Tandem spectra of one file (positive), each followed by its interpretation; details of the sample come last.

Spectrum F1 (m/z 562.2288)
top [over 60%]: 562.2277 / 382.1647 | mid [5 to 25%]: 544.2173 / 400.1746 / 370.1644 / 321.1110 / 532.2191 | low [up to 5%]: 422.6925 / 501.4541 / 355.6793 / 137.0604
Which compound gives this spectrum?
Ion formula C28H36NO11+; adduct and structure open. Estimated probability 0.93. Retention 116 s.
Annotated peaks: 562.2277 C28H36NO11+ precursor | 544.2173 C28H34NO10+ loss of H2O | 532.2191 C27H34NO10+ loss of CH2O | 400.1746 C19H28O9+• | 382.1647 C22H24NO5+ | 370.1644 C21H24NO5+ | 137.0604 C8H9O2+

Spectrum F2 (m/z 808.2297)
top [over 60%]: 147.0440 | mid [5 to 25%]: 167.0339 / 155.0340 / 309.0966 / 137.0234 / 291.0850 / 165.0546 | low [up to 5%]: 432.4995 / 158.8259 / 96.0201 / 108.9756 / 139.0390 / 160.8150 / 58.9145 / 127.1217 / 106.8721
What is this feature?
Likely formula C36H38O20 ([M+NH4]+, ion C36H42NO20+). Estimated probability 0.94. Retention 278 s.
Annotated peaks: 309.0966 C15H17O7+ | 167.0339 C8H7O4+ | 165.0546 C9H9O3+ | 155.0340 C7H7O4+ | 147.0440 C9H7O2+ | 137.0234 C7H5O3+

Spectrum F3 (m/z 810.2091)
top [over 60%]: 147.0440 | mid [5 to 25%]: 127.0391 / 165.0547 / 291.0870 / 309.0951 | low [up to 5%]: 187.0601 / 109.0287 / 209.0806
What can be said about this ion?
Likely formula C35H36O21 ([M+NH4]+, ion C35H40NO21+). Estimated probability 0.95. Retention 286 s.
Annotated peaks: 291.0870 C15H15O6+ | 165.0547 C9H9O3+ | 147.0440 C9H7O2+ | 127.0391 C6H7O3+

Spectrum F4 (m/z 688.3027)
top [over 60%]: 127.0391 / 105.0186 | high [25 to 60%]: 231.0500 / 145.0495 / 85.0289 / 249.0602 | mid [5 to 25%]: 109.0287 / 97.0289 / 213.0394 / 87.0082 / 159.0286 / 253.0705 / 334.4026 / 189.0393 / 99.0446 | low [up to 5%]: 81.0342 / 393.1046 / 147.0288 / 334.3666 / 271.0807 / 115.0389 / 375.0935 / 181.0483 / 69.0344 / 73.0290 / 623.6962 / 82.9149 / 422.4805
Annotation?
Likely formula C28H46O18 ([M+NH4]+, ion C28H50NO18+). Estimated probability 0.96. Retention 291 s.
Annotated peaks: 393.1046 C15H21O12+ | 253.0705 C12H13O6+ | 249.0602 C9H13O8+ | 231.0500 C9H11O7+ | 213.0394 C9H9O6+ | 189.0393 C7H9O6+ | 159.0286 C6H7O5+ | 145.0495 C6H9O4+ | 127.0391 C6H7O3+ | 109.0287 C6H5O2+ | 105.0186 C3H5O4+ | 99.0446 C5H7O2+ | 97.0289 C5H5O2+ | 87.0082 C3H3O3+ | 85.0289 C4H5O2+ | 81.0342 C5H5O+

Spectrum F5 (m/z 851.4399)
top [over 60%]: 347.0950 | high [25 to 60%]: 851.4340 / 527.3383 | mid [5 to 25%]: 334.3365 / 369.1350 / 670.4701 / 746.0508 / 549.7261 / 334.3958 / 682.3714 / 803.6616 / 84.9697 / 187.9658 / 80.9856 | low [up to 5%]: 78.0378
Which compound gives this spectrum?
Ion formula C42H68NaO16+; adduct and structure open. Estimated probability 0.90. Retention 311 s.
Annotated peaks: 851.4340 C42H68NaO16+ precursor | 527.3383 C32H47O6+ | 369.1350 C21H21O6+ | 347.0950 C12H20NaO10+

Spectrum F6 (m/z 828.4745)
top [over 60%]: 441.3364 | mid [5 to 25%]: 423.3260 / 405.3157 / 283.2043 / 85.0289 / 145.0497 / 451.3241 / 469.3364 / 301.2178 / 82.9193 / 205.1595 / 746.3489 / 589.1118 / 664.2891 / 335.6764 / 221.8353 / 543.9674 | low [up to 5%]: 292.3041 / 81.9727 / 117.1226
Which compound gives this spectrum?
Likely formula C42H66O15 ([M+NH4]+, ion C42H70NO15+). Estimated probability 0.96. Retention 333 s.
Annotated peaks: 469.3364 C23H49O9+ | 441.3364 C29H45O3+ | 423.3260 C29H43O2+ | 405.3157 C29H41O+ | 301.2178 C20H29O2+ | 205.1595 C14H21O+ | 145.0497 C6H9O4+ | 85.0289 C4H5O2+

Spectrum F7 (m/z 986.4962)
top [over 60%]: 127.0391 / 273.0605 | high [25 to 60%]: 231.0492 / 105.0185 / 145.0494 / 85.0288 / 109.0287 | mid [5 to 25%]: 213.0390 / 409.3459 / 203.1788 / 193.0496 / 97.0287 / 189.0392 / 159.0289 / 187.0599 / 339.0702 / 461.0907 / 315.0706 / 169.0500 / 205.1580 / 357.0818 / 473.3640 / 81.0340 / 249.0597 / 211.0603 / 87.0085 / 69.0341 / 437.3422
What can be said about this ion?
Likely formula C48H72O20 ([M+NH4]+, ion C48H76NO20+). Estimated probability 0.98. Retention 364 s.
Annotated peaks: 473.3640 C30H49O4+ | 461.0907 C28H15NO6+• | 437.3422 C30H45O2+ | 409.3459 C29H45O+ | 357.0818 C15H17O10+ | 315.0706 C13H15O9+ | 273.0605 C11H13O8+ | 213.0390 C9H9O6+ | 211.0603 C10H11O5+ | 193.0496 C10H9O4+ | 189.0392 C7H9O6+ | 187.0599 C8H11O5+ | 169.0500 C8H9O4+ | 159.0289 C6H7O5+ | 145.0494 C6H9O4+ | 127.0391 C6H7O3+ | 109.0287 C6H5O2+ | 105.0185 C3H5O4+ | 97.0287 C5H5O2+ | 87.0085 C3H3O3+ | 85.0288 C4H5O2+ | 81.0340 C5H5O+ | 69.0341 C4H5O+

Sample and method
Species: Salvia verticillata
Mass spectrometer: Orbitrap Fusion
Material: flower
Setting: botanical garden, adult live plants
Data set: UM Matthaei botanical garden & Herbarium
